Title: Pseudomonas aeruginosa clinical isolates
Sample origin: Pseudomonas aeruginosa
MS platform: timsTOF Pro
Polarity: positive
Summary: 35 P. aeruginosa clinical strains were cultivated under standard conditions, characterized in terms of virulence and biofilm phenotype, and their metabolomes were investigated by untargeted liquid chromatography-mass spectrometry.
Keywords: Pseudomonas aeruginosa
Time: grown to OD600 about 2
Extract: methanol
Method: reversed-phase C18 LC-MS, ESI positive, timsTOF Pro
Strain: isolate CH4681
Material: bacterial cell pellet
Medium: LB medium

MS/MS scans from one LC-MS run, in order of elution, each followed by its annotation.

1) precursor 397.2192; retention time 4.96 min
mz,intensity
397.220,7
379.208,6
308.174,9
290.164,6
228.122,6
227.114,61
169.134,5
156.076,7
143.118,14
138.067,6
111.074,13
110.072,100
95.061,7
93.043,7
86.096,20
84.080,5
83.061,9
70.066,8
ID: C17H29N6O5+; most likely C17H28N6O5 as [M+H]+. No structure assigned. Likely class: Polypeptides. Confidence 0.95.
Peaks: 397.220 precursor; 379.208 C17H27N6O4+ (H2O lost); 228.122 C11H18NO4+; 227.114 C9H15N4O3+; 169.134 C9H17N2O+; 143.118 C7H15N2O+; 110.072 C5H8N3+; 95.061 C5H7N2+; 86.096 C5H12N+; 84.080 C5H10N+; 83.061 C4H7N2+
Candidates for C17H28N6O5 [M+H]+, with the chance of each: CC(C)CC(NC(=O)CN)C(=O)NC(Cc1cnc[nH]1)C(=O)NC(C)C(=O)O (in silico) (12%); CCC(C)C(NC(=O)CN)C(=O)NC(Cc1cnc[nH]1)C(=O)NC(C)C(=O)O (in silico) (10%); something else (78%)

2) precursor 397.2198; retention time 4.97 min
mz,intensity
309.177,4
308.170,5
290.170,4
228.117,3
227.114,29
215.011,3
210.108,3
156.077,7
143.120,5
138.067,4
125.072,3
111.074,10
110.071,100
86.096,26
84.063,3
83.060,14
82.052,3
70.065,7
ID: C17H29N6O5+; most likely C17H28N6O5 as [M+H]+. No structure assigned. Likely class: Polypeptides. Confidence 0.92.
Peaks: 290.170 C12H24N3O5+; 227.114 C9H15N4O3+; 156.077 C6H10N3O2+; 110.071 C5H8N3+; 86.096 C5H12N+; 83.060 C4H7N2+; 70.065 C4H8N+

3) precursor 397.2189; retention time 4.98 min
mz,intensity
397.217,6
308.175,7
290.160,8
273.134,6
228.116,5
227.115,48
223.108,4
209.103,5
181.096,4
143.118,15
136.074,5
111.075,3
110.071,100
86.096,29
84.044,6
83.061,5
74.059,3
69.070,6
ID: C17H29N6O5+; most likely C17H28N6O5 as [M+H]+. No structure assigned. Likely class: Polypeptides. Confidence 0.95.
Peaks: 397.217 precursor; 290.160 C14H20N5O2+; 273.134 C14H17N4O2+; 227.115 C9H15N4O3+; 209.103 C9H13N4O2+; 143.118 C7H15N2O+; 110.071 C5H8N3+; 86.096 C5H12N+; 84.044 C4H6NO+; 83.061 C4H7N2+; 69.070 C5H9+
Candidates for C17H28N6O5 [M+H]+, with the chance of each: CC(C)CC(NC(=O)CN)C(=O)NC(Cc1cnc[nH]1)C(=O)NC(C)C(=O)O (in silico) (12%); CCC(C)C(NC(=O)CN)C(=O)NC(Cc1cnc[nH]1)C(=O)NC(C)C(=O)O (in silico) (10%); something else (78%)

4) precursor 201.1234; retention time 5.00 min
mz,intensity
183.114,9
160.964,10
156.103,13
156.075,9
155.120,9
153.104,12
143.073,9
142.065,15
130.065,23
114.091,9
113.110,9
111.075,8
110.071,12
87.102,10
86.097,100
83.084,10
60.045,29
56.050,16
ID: The ion is C9H17N2O3+. Likely class: Carboxylic acids and derivatives. Confidence 0.99.
Peaks: 156.103 C8H14NO2+ (CH3NO lost); 130.065 C9H8N+ (H9NO3 lost); 114.091 C6H12NO+ (C3H5NO2 lost); 86.097 C5H12N+; 60.045 C2H6NO+; 56.050 C3H6N+
Candidates for C9H16N2O3 [M+H]+, with the chance of each: CC(C)CC1N=C(O)C(CO)N=C1O (38%); Cyclo-(Ile-Ser), CCC(C)C1NC(=O)C(CO)NC1=O (5%); something else (57%)

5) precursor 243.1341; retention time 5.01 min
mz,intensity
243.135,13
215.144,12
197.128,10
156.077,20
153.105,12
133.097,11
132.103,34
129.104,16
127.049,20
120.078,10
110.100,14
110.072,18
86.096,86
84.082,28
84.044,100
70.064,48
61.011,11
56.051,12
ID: The ion is C11H19N2O4+. Likely class: Carboxylic acids and derivatives. Confidence 0.98.
Peaks: 243.135 precursor; 197.128 C10H17N2O2+ (CH2O2 lost); 133.097 C5H13N2O2+; 127.049 C5H7N2O2+; 86.096 C5H12N+; 84.044 C4H6NO+; 70.064 C4H8N+
Candidates for C11H18N2O4 [M+H]+, with the chance of each: Pyroglutamylleucine, CC(C)CC(NC(=O)C1CCC(=O)N1)C(=O)O (19%); CC1OC(=O)C(C(C)C)N(C)C(=O)CNC1=O (in silico) (5%); something else (76%)

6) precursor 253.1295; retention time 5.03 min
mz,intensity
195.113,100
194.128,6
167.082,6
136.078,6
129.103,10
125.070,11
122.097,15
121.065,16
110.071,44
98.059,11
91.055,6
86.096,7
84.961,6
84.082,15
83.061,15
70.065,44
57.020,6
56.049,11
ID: The ion is C11H17N4O3+. Likely class: Carboxylic acids and derivatives. Confidence 1.00.
Peaks: 195.113 C10H15N2O2+ (CH2N2O lost); 194.128 C10H16N3O+ (CHNO2 lost); 167.082 C8H11N2O2+ (C3H6N2O lost); 129.103 C6H13N2O+; 125.070 C6H9N2O+; 122.097 C8H12N+; 121.065 C8H9O+; 110.071 C5H8N3+; 98.059 C5H8NO+; 91.055 C7H7+; 86.096 C5H12N+; 83.061 C4H7N2+; 70.065 C4H8N+; 56.049 C3H6N+

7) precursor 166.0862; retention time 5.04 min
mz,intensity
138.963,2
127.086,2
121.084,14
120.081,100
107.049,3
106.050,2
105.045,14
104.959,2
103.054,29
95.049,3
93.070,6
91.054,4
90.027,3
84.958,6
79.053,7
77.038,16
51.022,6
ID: The ion is C9H12NO2+. Likely class: Carboxylic acids and derivatives. May be an in-source fragment. Confidence 1.00.
Peaks: 120.081 C8H10N+ (CH2O2 lost); 103.054 C8H7+ (CH5NO2 lost); 93.070 C7H9+ (C2H3NO2 lost); 91.054 C7H7+ (C2H5NO2 lost); 77.038 C6H5+ (C3H7NO2 lost)

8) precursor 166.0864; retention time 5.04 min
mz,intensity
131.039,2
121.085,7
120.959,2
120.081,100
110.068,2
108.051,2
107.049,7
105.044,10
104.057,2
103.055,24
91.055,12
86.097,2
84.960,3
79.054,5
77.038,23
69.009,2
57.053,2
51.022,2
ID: The ion is C9H12NO2+. May be an in-source fragment. Confidence 1.00.
Peaks: 120.081 C8H10N+ (CH2O2 lost); 107.049 C7H7O+ (C2H5NO lost); 103.055 C8H7+ (CH5NO2 lost); 91.055 C7H7+ (C2H5NO2 lost); 79.054 C6H7+ (C3H5NO2 lost); 77.038 C6H5+ (C3H7NO2 lost)

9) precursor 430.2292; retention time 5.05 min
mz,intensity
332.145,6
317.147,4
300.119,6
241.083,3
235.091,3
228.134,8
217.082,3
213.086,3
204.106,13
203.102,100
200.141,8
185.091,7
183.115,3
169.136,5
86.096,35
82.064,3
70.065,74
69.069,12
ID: C18H32N5O7+; most likely C18H31N5O7 as [M+H]+. No structure assigned. Confidence 0.97.
Peaks: 332.145 C13H22N3O7+ (C5H10N2 lost); 300.119 C12H18N3O6+; 228.134 C10H18N3O3+; 203.102 C8H15N2O4+; 185.091 C8H13N2O3+; 86.096 C5H12N+; 70.065 C4H8N+; 69.069 C5H9+
Candidates for C18H31N5O7 [M+H]+, with the chance of each: CCC(C)C(N)C(=O)NC(CC(N)=O)C(=O)N1CCCC1C(=O)NC(CO)C(=O)O (in silico) (14%); something else (86%)

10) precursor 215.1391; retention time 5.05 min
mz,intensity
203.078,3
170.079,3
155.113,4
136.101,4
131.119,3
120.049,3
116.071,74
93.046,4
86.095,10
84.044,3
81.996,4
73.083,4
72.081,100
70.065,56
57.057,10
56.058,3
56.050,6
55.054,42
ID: C10H18N2O3, [M+H]+: Valylproline or an isomer (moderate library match). CC(C)C(N)C(=O)N1CCCC1C(=O)O. (Organic acids and derivatives > Carboxylic acids and derivatives).
Peaks: 116.071 C5H10NO2+ (C5H9NO lost); 84.044 C4H6NO+; 72.081 C4H10N+; 70.065 C4H8N+; 55.054 C4H7+

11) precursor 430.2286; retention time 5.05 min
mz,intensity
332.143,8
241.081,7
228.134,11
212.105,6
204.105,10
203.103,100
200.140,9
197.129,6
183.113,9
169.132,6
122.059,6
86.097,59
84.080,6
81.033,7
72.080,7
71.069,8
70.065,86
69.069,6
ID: C18H32N5O7+; most likely C18H31N5O7 as [M+H]+. No structure assigned. Likely class: Polypeptides. Confidence 0.96.
Peaks: 228.134 C10H18N3O3+; 203.103 C8H15N2O4+; 200.140 C9H18N3O2+; 197.129 C10H17N2O2+; 183.113 C9H15N2O2+; 122.059 C7H8NO+; 86.097 C5H12N+; 84.080 C5H10N+; 81.033 C5H5O+; 72.080 C4H10N+; 70.065 C4H8N+; 69.069 C5H9+
Candidates for C18H31N5O7 [M+H]+, with the chance of each: CCC(C)C(N)C(=O)NC(CC(N)=O)C(=O)N1CCCC1C(=O)NC(CO)C(=O)O (in silico) (14%); something else (86%)

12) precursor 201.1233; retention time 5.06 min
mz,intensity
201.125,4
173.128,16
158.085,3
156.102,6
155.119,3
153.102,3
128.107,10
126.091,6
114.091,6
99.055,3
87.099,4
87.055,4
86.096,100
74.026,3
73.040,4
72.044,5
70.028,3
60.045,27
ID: C9H17N2O3+; most likely C9H16N2O3 as [M+H]+. No structure assigned. Likely class: Carboxylic acids and derivatives. Confidence 0.87.
Peaks: 201.125 precursor; 173.128 C8H17N2O2+ (CO lost); 156.102 C8H14NO2+ (CH3NO lost); 128.107 C7H14NO+ (C2H3NO2 lost); 126.091 C7H12NO+ (C2H5NO2 lost); 114.091 C6H12NO+ (C3H5NO2 lost); 87.055 C3H7N2O+; 86.096 C5H12N+; 73.040 C2H5N2O+; 72.044 C3H6NO+; 60.045 C2H6NO+
Candidates, with the chance of each: CC(C)CC1N=C(O)C(CO)N=C1O as [M+H]+ (30%); Cyclo-(Ile-Ser), CCC(C)C1NC(=O)C(CO)NC1=O as [M+H]+ (14%); Serylleucine, CC(C)CC(NC(=O)C(N)CO)C(=O)O as [M+H-H2O]+ (5%); something else (51%)
